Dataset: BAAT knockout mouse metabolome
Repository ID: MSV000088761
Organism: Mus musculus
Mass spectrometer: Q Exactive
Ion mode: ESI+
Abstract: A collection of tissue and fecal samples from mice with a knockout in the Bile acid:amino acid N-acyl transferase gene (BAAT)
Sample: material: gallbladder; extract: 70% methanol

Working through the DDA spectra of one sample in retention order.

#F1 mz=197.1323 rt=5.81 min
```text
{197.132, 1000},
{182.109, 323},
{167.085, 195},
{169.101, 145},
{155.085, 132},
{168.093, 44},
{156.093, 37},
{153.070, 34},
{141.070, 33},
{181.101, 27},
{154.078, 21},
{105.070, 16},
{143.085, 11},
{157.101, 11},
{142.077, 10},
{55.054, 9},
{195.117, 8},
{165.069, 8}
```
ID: Composition C15H17+; not identified further.
Peak formulas, by exact mass: 105.070 C8H9+ (loss of C7H8); 141.070 C11H9+ (loss of C4H8); 153.070 C12H9+ (loss of C3H8); 155.085 C12H11+ (loss of C3H6); 156.093 C12H12+•; 167.085 C13H11+ (loss of C2H6); 168.093 C13H12+•; 169.101 C13H13+ (loss of C2H4); 181.101 C14H13+ (loss of CH4); 182.109 C14H14+•; 197.132 precursor

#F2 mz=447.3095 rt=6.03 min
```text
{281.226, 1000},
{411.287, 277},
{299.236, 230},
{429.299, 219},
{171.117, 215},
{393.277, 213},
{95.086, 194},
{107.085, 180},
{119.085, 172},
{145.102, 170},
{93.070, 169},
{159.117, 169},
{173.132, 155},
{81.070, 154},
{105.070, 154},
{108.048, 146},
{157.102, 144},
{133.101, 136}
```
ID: Composition C27H43O5+; not identified further. Class: Steroids and steroid derivatives. Possibly formed in the source.
Peak formulas, by exact mass: 81.070 C6H9+; 93.070 C7H9+; 95.086 C7H11+; 105.070 C8H9+; 107.085 C8H11+; 119.085 C9H11+; 133.101 C10H13+; 145.102 C11H13+; 157.102 C12H13+; 159.117 C12H15+; 171.117 C13H15+; 173.132 C13H17+; 281.226 C21H29+; 299.236 C21H31O+; 429.299 C27H41O4+ (loss of H2O)

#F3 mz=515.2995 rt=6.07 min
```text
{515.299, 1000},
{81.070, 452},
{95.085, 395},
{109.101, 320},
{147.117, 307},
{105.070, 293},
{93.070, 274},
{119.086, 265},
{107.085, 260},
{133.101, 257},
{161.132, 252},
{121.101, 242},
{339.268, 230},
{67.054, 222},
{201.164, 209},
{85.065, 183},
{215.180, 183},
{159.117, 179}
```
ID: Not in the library, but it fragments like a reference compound (CC(=O)OCC1(C)C(OC(C)=O)CCC2(C)CC3CCC4C(=CC(=O)C5C(C)(C)C(OC(C)=O)CCC45C)CC3(C)CC21) offset by -84.0939 = -C6H12. That gives C30H42O7 ([M+H]+). The link is tentative.
Peak formulas, by exact mass: 81.070 C6H9+; 93.070 C7H9+; 95.085 C7H11+; 105.070 C8H9+; 107.085 C8H11+; 109.101 C8H13+; 119.086 C9H11+; 121.101 C9H13+; 133.101 C10H13+; 147.117 C11H15+; 159.117 C12H15+; 161.132 C12H17+; 201.164 C15H21+; 215.180 C16H23+; 339.268 C24H35O+; 515.299 precursor

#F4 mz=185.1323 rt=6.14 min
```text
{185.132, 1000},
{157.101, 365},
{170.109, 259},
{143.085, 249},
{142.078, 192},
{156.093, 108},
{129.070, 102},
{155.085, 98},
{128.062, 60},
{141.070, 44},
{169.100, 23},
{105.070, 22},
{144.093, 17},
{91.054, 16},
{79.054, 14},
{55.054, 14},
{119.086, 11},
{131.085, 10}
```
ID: Composition C14H17+; not identified further.
Peak formulas, by exact mass: 91.054 C7H7+ (loss of C7H10); 105.070 C8H9+ (loss of C6H8); 128.062 C10H8+•; 129.070 C10H9+ (loss of C4H8); 141.070 C11H9+ (loss of C3H8); 142.078 C11H10+•; 143.085 C11H11+ (loss of C3H6); 155.085 C12H11+ (loss of C2H6); 156.093 C12H12+•; 157.101 C12H13+ (loss of C2H4); 169.100 C13H13+ (loss of CH4); 170.109 C13H14+•; 185.132 precursor

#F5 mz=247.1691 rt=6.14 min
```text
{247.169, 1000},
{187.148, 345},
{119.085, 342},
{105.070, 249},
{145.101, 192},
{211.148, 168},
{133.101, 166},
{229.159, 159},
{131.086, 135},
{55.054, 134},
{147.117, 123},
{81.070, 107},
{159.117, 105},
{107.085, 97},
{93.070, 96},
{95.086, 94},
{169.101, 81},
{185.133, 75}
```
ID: Composition C16H23O2+; not identified further.
Peak formulas, by exact mass: 55.054 C4H7+; 81.070 C6H9+; 93.070 C7H9+; 95.086 C7H11+; 105.070 C8H9+; 107.085 C8H11+; 119.085 C9H11+; 131.086 C10H11+; 133.101 C10H13+; 145.101 C11H13+; 147.117 C11H15+; 159.117 C12H15+ (loss of C4H8O2); 169.101 C13H13+ (loss of C3H10O2); 185.133 C14H17+ (loss of C2H6O2); 187.148 C14H19+ (loss of C2H4O2); 211.148 C16H19+ (loss of 2 H2O); 229.159 C16H21O+ (loss of H2O); 247.169 precursor

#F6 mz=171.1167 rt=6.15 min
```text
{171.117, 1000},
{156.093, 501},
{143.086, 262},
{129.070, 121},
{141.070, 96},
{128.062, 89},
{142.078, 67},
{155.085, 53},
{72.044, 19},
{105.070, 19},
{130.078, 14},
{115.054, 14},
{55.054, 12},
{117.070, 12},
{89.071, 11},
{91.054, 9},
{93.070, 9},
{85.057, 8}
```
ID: Composition C13H15+; not identified further.
Peak formulas, by exact mass: 128.062 C10H8+•; 129.070 C10H9+ (loss of C3H6); 141.070 C11H9+ (loss of C2H6); 142.078 C11H10+•; 143.086 C11H11+ (loss of C2H4); 155.085 C12H11+ (loss of CH4); 156.093 C12H12+•; 171.117 precursor

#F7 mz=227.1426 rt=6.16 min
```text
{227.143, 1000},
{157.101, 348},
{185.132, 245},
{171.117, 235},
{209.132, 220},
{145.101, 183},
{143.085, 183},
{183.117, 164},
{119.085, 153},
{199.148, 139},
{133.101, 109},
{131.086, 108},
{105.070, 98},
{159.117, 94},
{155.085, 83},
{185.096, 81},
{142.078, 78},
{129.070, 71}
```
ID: Composition C16H19O+; not identified further.
Peak formulas, by exact mass: 105.070 C8H9+; 119.085 C9H11+; 129.070 C10H9+ (loss of C6H10O); 131.086 C10H11+ (loss of C6H8O); 133.101 C10H13+ (loss of C6H6O); 142.078 C11H10+•; 143.085 C11H11+ (loss of C5H8O); 145.101 C11H13+ (loss of C5H6O); 155.085 C12H11+ (loss of C4H8O); 157.101 C12H13+ (loss of C4H6O); 159.117 C12H15+ (loss of C4H4O); 171.117 C13H15+ (loss of C3H4O); 183.117 C14H15+ (loss of C2H4O); 185.096 C13H13O+ (loss of C3H6); 185.132 C14H17+ (loss of C2H2O); 199.148 C15H19+ (loss of CO); 209.132 C16H17+ (loss of H2O); 227.143 precursor

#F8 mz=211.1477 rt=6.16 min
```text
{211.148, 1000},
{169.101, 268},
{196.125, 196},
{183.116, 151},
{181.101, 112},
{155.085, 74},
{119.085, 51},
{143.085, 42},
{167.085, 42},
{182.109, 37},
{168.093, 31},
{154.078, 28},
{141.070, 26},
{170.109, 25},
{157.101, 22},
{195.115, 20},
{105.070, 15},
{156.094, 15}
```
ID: Composition C16H19+; not identified further. Co-elutes with F5, which gives this ion as a fragment: possibly formed in the source.
Peak formulas, by exact mass: 105.070 C8H9+; 119.085 C9H11+ (loss of C7H8); 141.070 C11H9+ (loss of C5H10); 143.085 C11H11+ (loss of C5H8); 154.078 C12H10+•; 155.085 C12H11+ (loss of C4H8); 157.101 C12H13+ (loss of C4H6); 167.085 C13H11+ (loss of C3H8); 168.093 C13H12+•; 169.101 C13H13+ (loss of C3H6); 181.101 C14H13+ (loss of C2H6); 182.109 C14H14+•; 183.116 C14H15+ (loss of C2H4); 196.125 C15H16+•; 211.148 precursor

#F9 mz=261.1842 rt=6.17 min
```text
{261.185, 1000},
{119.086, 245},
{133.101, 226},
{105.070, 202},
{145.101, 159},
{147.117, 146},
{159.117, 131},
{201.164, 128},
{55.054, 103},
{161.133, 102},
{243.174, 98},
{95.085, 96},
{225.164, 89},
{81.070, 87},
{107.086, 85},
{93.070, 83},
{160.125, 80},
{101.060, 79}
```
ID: Composition C17H25O2+; not identified further.
Peak formulas, by exact mass: 55.054 C4H7+; 81.070 C6H9+; 93.070 C7H9+; 95.085 C7H11+; 101.060 C5H9O2+; 105.070 C8H9+; 107.086 C8H11+; 119.086 C9H11+; 133.101 C10H13+; 145.101 C11H13+; 147.117 C11H15+; 159.117 C12H15+; 160.125 C12H16+•; 161.133 C12H17+; 201.164 C15H21+ (loss of C2H4O2); 225.164 C17H21+ (loss of 2 H2O); 243.174 C17H23O+ (loss of H2O); 261.185 precursor

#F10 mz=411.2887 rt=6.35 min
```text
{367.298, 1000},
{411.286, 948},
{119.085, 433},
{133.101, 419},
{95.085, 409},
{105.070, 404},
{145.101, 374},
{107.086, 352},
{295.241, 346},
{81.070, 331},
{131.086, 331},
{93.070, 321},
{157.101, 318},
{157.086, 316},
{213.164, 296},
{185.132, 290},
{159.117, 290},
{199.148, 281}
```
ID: Unassigned.

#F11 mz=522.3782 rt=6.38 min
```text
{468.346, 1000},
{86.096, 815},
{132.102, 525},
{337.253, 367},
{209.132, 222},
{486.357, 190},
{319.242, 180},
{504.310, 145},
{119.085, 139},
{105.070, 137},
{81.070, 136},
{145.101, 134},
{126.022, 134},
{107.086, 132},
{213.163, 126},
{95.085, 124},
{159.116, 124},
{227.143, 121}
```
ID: Leucocholic acid, CC(C)CC(NC(=O)CCC(C)C1CCC2C3C(O)CC4CC(O)CCC4(C)C3CC(O)C12C)C(=O)O or a close isomer (C30H51NO6, [M+H]+). Class: Steroids and steroid derivatives.
Peak formulas, by exact mass: 81.070 C6H9+; 86.096 C5H12N+; 95.085 C7H11+; 105.070 C8H9+; 107.086 C8H11+; 119.085 C9H11+; 132.102 C6H14NO2+; 145.101 C11H13+; 159.116 C12H15+; 209.132 C16H17+; 213.163 C16H21+; 227.143 C16H19O+; 468.346 C30H46NO3+ (loss of 3 H2O); 486.357 C30H48NO4+ (loss of 2 H2O)

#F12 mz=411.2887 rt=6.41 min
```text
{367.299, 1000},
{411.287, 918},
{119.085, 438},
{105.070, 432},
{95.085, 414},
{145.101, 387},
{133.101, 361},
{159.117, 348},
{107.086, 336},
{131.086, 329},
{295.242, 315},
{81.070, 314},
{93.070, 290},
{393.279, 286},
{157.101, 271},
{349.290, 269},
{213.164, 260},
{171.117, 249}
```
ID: Composition C27H39O3+; not identified further. Possibly formed in the source.
Peak formulas, by exact mass: 81.070 C6H9+; 93.070 C7H9+; 95.085 C7H11+; 105.070 C8H9+; 107.086 C8H11+; 119.085 C9H11+; 131.086 C10H11+; 133.101 C10H13+; 145.101 C11H13+; 157.101 C12H13+; 159.117 C12H15+; 171.117 C13H15+; 213.164 C16H21+; 295.242 C22H31+; 367.299 C26H39O+ (loss of CO2); 393.279 C27H37O2+ (loss of H2O); 411.287 precursor

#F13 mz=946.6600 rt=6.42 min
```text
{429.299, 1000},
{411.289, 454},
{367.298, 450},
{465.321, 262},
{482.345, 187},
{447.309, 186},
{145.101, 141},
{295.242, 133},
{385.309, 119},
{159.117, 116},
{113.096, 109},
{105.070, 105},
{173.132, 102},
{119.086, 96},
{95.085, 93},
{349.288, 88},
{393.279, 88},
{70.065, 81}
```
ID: Ion C54H92NO12+, likely [2M+NH4]+ of C27H44O6; structure open. Class: Steroids and steroid derivatives. This ion alone may not settle the call.
Peak formulas, by exact mass: 70.065 C4H8N+; 95.085 C7H11+; 105.070 C8H9+; 113.096 C7H13O+; 119.086 C9H11+; 145.101 C11H13+; 159.117 C12H15+; 173.132 C13H17+; 295.242 C22H31+; 349.288 C26H37+; 367.298 C26H39O+; 385.309 C26H41O2+; 393.279 C27H37O2+; 411.289 C27H39O3+; 429.299 C27H41O4+; 447.309 C27H43O5+; 465.321 C27H45O6+

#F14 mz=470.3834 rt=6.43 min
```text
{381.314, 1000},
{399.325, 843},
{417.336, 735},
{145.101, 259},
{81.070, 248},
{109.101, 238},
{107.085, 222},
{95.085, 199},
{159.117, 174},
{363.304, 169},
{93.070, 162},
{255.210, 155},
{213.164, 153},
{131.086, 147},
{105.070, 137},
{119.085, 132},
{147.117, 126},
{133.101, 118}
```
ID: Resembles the [M+NH4]+ spectrum of a known compound (CCC1C(O)C2C(CC(O)C3(C)C(C(C)CC(C)C(=O)O)CCC23)C2(C)CCC(O)CC12, m/z 468.3684); the precursor differs by +H2. Ion C27H52NO5+, neutral C27H48O5. Treat the relationship as a lead only.
Peak formulas, by exact mass: 81.070 C6H9+; 93.070 C7H9+; 95.085 C7H11+; 105.070 C8H9+; 107.085 C8H11+; 109.101 C8H13+; 119.085 C9H11+; 131.086 C10H11+; 133.101 C10H13+; 145.101 C11H13+; 147.117 C11H15+; 159.117 C12H15+; 213.164 C16H21+; 255.210 C19H27+; 399.325 C27H43O2+ (loss of H9NO3); 417.336 C27H45O3+ (loss of 2 H2O + NH3)

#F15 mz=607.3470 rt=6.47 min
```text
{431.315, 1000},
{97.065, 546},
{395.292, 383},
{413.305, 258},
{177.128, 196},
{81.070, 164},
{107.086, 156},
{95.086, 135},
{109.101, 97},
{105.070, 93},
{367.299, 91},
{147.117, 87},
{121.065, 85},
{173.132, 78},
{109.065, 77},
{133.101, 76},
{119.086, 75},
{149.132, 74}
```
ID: Ion C33H51O10+, likely [M+H]+ of C33H50O10; structure open. Class: Steroids and steroid derivatives.
Peak formulas, by exact mass: 81.070 C6H9+; 95.086 C7H11+; 97.065 C6H9O+; 105.070 C8H9+; 107.086 C8H11+; 109.065 C7H9O+; 109.101 C8H13+; 119.086 C9H11+; 121.065 C8H9O+; 133.101 C10H13+; 147.117 C11H15+; 149.132 C11H17+; 173.132 C13H17+; 177.128 C12H17O+; 367.299 C26H39O+; 413.305 C27H41O3+; 431.315 C27H43O4+

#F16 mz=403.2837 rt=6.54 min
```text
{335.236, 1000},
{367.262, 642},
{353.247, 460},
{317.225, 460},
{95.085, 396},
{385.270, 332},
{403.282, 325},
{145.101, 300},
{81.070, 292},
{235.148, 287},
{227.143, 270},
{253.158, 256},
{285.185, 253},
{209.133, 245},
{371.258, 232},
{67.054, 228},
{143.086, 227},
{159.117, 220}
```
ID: Composition C25H39O4+; not identified further. Class: Steroids and steroid derivatives.
Peak formulas, by exact mass: 67.054 C5H7+; 81.070 C6H9+; 95.085 C7H11+; 143.086 C11H11+; 145.101 C11H13+; 159.117 C12H15+; 209.133 C16H17+; 227.143 C16H19O+; 285.185 C19H25O2+; 317.225 C24H29+ (loss of CH10O4); 335.236 C24H31O+ (loss of CH8O3); 353.247 C24H33O2+ (loss of CH6O2); 367.262 C25H35O2+ (loss of 2 H2O); 371.258 C24H35O3+ (loss of CH4O); 403.282 precursor

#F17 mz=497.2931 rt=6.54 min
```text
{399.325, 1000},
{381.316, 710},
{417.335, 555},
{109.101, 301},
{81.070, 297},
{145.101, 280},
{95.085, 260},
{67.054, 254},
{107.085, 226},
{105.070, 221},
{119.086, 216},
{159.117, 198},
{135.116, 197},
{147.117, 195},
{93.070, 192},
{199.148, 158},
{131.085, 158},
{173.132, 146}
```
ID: Composition C27H45O6S+; not identified further.
Peak formulas, by exact mass: 67.054 C5H7+; 81.070 C6H9+; 93.070 C7H9+; 95.085 C7H11+; 105.070 C8H9+; 107.085 C8H11+; 109.101 C8H13+; 119.086 C9H11+; 131.085 C10H11+; 135.116 C10H15+; 145.101 C11H13+; 147.117 C11H15+; 159.117 C12H15+; 173.132 C13H17+; 199.148 C15H19+; 399.325 C27H43O2+ (loss of H2O4S); 417.335 C27H45O3+ (loss of SO3)

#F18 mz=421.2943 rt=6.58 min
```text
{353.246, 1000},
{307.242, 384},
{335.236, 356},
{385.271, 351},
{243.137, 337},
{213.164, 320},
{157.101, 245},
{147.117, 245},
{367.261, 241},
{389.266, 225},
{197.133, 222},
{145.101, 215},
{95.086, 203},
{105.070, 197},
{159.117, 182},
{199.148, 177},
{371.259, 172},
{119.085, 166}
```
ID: COC(=O)CCC(C)C1CCC2C3C(O)CC4CC(O)CCC4(C)C3CC(=O)C12C or a close isomer (C25H40O5, [M+H]+).
Peak formulas, by exact mass: 95.086 C7H11+; 105.070 C8H9+; 119.085 C9H11+; 145.101 C11H13+; 147.117 C11H15+; 157.101 C12H13+; 159.117 C12H15+; 197.133 C15H17+; 199.148 C15H19+; 213.164 C16H21+; 307.242 C23H31+; 335.236 C24H31O+ (loss of CH10O4); 353.246 C24H33O2+ (loss of CH8O3); 371.259 C24H35O3+ (loss of CH6O2)
Chance of each structure for C25H40O5 [M+H]+: COC(=O)CCC(C)C1CCC2C3C(O)CC4CC(O)CCC4(C)C3CC(=O)C12C: 34%; COC(=O)CCC(C)C1CCC2C3CCC4CC(O)CCC4(C)C3C(O)C(=O)C12C: 10%; COC1CCC2(C)C(C1)CC(O)C1C2CC(=O)C2(C)C(C(C)CCC(=O)O)CCC12 (in silico): 3%; other: 53%

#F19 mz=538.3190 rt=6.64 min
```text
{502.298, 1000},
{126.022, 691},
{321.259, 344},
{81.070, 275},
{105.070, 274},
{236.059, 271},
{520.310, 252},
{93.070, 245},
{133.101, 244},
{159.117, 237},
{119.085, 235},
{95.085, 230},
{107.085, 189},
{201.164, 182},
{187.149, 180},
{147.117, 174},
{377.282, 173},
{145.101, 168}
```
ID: Composition C29H48NO6S+; not identified further. Class: Steroids and steroid derivatives.
Peak formulas, by exact mass: 81.070 C6H9+; 93.070 C7H9+; 95.085 C7H11+; 105.070 C8H9+; 107.085 C8H11+; 119.085 C9H11+; 126.022 C2H8NO3S+; 133.101 C10H13+; 145.101 C11H13+; 147.117 C11H15+; 159.117 C12H15+; 187.149 C14H19+; 201.164 C15H21+; 236.059 C8H14NO5S+; 321.259 C24H33+; 502.298 C29H44NO4S+ (loss of 2 H2O); 520.310 C29H46NO5S+ (loss of H2O)

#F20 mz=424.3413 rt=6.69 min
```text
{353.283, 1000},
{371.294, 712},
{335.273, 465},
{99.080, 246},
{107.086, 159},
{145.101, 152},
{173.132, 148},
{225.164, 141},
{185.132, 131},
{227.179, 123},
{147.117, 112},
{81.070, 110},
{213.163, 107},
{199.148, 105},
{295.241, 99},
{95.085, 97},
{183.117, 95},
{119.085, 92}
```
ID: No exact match. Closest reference: trihydroxycholestanoic acid, CC(CCCC(C)C1CCC2C3C(O)CC4CC(O)CCC4(C)C3CC(O)C12C)C(=O)O ([M+NH4]+ 468.3684), shifted by -44.0262 (-C2H4O). So [M+NH4]+ of C25H42O4. Treat the relationship as a lead only.
Peak formulas, by exact mass: 81.070 C6H9+; 95.085 C7H11+; 107.086 C8H11+; 119.085 C9H11+; 145.101 C11H13+; 147.117 C11H15+; 173.132 C13H17+; 185.132 C14H17+; 199.148 C15H19+; 213.163 C16H21+; 225.164 C17H21+; 227.179 C17H23+; 335.273 C25H35+ (loss of H11NO4); 353.283 C25H37O+ (loss of H9NO3); 371.294 C25H39O2+ (loss of 2 H2O + NH3)

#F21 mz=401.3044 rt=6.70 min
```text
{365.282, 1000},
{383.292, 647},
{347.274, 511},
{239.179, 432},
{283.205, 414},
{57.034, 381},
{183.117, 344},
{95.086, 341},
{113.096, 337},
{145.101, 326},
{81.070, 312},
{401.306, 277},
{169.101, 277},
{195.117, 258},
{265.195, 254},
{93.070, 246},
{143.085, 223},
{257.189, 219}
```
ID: Composition C26H41O3+; not identified further. Class: Steroids and steroid derivatives.
Peak formulas, by exact mass: 57.034 C3H5O+; 81.070 C6H9+; 93.070 C7H9+; 95.086 C7H11+; 113.096 C7H13O+; 143.085 C11H11+; 145.101 C11H13+; 169.101 C13H13+; 183.117 C14H15+; 195.117 C15H15+; 239.179 C18H23+; 257.189 C18H25O+; 283.205 C20H27O+; 347.274 C26H35+ (loss of 3 H2O); 365.282 C26H37O+ (loss of 2 H2O); 401.306 precursor

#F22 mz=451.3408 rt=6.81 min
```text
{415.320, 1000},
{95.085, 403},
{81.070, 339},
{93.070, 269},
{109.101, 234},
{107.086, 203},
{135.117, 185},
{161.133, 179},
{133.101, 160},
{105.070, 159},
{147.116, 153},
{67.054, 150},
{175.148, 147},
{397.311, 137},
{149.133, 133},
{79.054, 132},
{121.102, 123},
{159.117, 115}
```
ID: Composition C27H47O5+; not identified further. Class: Steroids and steroid derivatives.
Peak formulas, by exact mass: 67.054 C5H7+; 79.054 C6H7+; 81.070 C6H9+; 93.070 C7H9+; 95.085 C7H11+; 105.070 C8H9+; 107.086 C8H11+; 109.101 C8H13+; 121.102 C9H13+; 133.101 C10H13+; 135.117 C10H15+; 147.116 C11H15+; 149.133 C11H17+; 159.117 C12H15+; 161.133 C12H17+; 175.148 C13H19+; 397.311 C27H41O2+ (loss of 3 H2O); 415.320 C27H43O3+ (loss of 2 H2O)

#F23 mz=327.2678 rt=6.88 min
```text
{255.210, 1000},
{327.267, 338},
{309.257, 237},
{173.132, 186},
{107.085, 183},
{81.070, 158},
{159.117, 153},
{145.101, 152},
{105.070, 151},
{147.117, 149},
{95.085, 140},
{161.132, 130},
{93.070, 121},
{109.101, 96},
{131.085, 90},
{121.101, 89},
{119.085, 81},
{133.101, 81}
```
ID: Composition C23H35O+; not identified further. Class: Steroids and steroid derivatives.
Peak formulas, by exact mass: 81.070 C6H9+; 93.070 C7H9+; 95.085 C7H11+; 105.070 C8H9+; 107.085 C8H11+; 109.101 C8H13+; 119.085 C9H11+; 121.101 C9H13+; 131.085 C10H11+; 133.101 C10H13+; 145.101 C11H13+; 147.117 C11H15+; 159.117 C12H15+; 161.132 C12H17+; 173.132 C13H17+; 255.210 C19H27+ (loss of C4H8O); 309.257 C23H33+ (loss of H2O); 327.267 precursor

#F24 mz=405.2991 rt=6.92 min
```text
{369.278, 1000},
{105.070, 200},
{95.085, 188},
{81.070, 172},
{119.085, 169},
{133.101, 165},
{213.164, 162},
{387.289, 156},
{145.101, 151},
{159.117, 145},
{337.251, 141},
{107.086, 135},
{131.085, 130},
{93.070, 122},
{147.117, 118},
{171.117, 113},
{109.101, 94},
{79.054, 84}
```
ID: Composition C25H41O4+; not identified further.
Peak formulas, by exact mass: 79.054 C6H7+; 81.070 C6H9+; 93.070 C7H9+; 95.085 C7H11+; 105.070 C8H9+; 107.086 C8H11+; 109.101 C8H13+; 119.085 C9H11+; 131.085 C10H11+; 133.101 C10H13+; 145.101 C11H13+; 147.117 C11H15+; 159.117 C12H15+; 171.117 C13H15+; 213.164 C16H21+; 337.251 C24H33O+ (loss of CH8O3); 369.278 C25H37O2+ (loss of 2 H2O); 387.289 C25H39O3+ (loss of H2O)

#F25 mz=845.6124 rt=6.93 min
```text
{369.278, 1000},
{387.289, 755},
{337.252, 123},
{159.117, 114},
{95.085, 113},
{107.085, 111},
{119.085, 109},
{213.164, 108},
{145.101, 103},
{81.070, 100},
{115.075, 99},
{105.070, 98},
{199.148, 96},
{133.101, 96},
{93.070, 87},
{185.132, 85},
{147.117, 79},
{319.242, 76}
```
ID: Composition C50H85O10+; not identified further. Class: Steroids and steroid derivatives.
Peak formulas, by exact mass: 81.070 C6H9+; 93.070 C7H9+; 95.085 C7H11+; 105.070 C8H9+; 107.085 C8H11+; 115.075 C6H11O2+; 119.085 C9H11+; 133.101 C10H13+; 145.101 C11H13+; 147.117 C11H15+; 159.117 C12H15+; 185.132 C14H17+; 199.148 C15H19+; 213.164 C16H21+; 319.242 C24H31+; 337.252 C24H33O+; 369.278 C25H37O2+; 387.289 C25H39O3+
Chance of each structure for C25H42O5 [2M+H]+: Cholic Acid, Methyl Ester, COC(=O)CCC(C)C1CCC2C3C(O)CC4CC(O)CCC4(C)C3CC(O)C12C: 30%; COC(=O)CCC(C)C1(O)CCC2C3C(O)CC4CC(O)CCC4(C)C3CCC21C: 3%; other: 67%

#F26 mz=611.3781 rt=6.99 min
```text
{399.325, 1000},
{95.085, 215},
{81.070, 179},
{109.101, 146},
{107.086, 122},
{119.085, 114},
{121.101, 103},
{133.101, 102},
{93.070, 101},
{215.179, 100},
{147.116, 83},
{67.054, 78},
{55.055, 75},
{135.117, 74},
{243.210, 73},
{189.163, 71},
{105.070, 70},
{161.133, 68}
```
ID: Composition C33H55O10+; not identified further. Class: Steroids and steroid derivatives.
Peak formulas, by exact mass: 55.055 C4H7+; 67.054 C5H7+; 81.070 C6H9+; 93.070 C7H9+; 95.085 C7H11+; 105.070 C8H9+; 107.086 C8H11+; 109.101 C8H13+; 119.085 C9H11+; 121.101 C9H13+; 133.101 C10H13+; 135.117 C10H15+; 147.116 C11H15+; 161.133 C12H17+; 189.163 C14H21+; 215.179 C16H23+; 243.210 C18H27+; 399.325 C27H43O2+

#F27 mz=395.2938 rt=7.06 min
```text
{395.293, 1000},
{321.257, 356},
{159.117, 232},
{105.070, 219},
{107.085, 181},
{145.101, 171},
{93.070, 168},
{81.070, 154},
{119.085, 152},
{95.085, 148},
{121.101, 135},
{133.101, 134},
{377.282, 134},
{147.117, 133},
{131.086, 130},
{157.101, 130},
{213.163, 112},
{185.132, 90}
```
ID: Composition C27H39O2+; not identified further.
Peak formulas, by exact mass: 81.070 C6H9+; 93.070 C7H9+; 95.085 C7H11+; 105.070 C8H9+; 107.085 C8H11+; 119.085 C9H11+; 121.101 C9H13+; 131.086 C10H11+; 133.101 C10H13+; 145.101 C11H13+; 147.117 C11H15+; 157.101 C12H13+; 159.117 C12H15+; 185.132 C14H17+; 213.163 C16H21+; 321.257 C24H33+ (loss of C3H6O2); 377.282 C27H37O+ (loss of H2O); 395.293 precursor

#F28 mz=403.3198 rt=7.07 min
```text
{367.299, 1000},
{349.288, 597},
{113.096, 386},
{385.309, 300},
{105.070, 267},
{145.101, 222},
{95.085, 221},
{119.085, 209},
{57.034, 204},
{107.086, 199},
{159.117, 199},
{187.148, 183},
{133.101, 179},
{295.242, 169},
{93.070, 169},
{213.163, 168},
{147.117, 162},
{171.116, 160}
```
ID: Composition C26H43O3+; not identified further. Class: Steroids and steroid derivatives.
Peak formulas, by exact mass: 57.034 C3H5O+; 93.070 C7H9+; 95.085 C7H11+; 105.070 C8H9+; 107.086 C8H11+; 113.096 C7H13O+; 119.085 C9H11+; 133.101 C10H13+; 145.101 C11H13+; 147.117 C11H15+; 159.117 C12H15+; 171.116 C13H15+; 187.148 C14H19+; 213.163 C16H21+; 349.288 C26H37+ (loss of 3 H2O); 367.299 C26H39O+ (loss of 2 H2O); 385.309 C26H41O2+ (loss of H2O)

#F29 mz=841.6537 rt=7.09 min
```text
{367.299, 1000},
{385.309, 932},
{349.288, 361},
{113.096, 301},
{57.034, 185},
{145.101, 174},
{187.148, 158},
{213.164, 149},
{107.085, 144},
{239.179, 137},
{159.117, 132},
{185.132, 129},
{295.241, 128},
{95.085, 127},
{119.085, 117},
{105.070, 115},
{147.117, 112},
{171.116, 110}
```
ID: Composition C52H89O8+; not identified further. Class: Steroids and steroid derivatives.
Peak formulas, by exact mass: 57.034 C3H5O+; 95.085 C7H11+; 105.070 C8H9+; 107.085 C8H11+; 113.096 C7H13O+; 119.085 C9H11+; 145.101 C11H13+; 147.117 C11H15+; 159.117 C12H15+; 171.116 C13H15+; 185.132 C14H17+; 187.148 C14H19+; 213.164 C16H21+; 239.179 C18H23+; 295.241 C22H31+; 349.288 C26H37+; 367.299 C26H39O+; 385.309 C26H41O2+
Chance of each structure for C26H44O4 [2M+H]+: CCC(=O)CCC(C)C1CCC2C3C(O)CC4CC(O)CCC4(C)C3CC(O)C12C: 30%; CC(=O)CCC(C)C1CCC2C3C(O)CC4(C)CC(O)CCC4(C)C3CC(O)C12C: 5%; CCC(=O)CCC(C)C1CCC2C3CC(O)C4CC(O)CCC4(C)C3CC(O)C12C: 3%; other: 62%
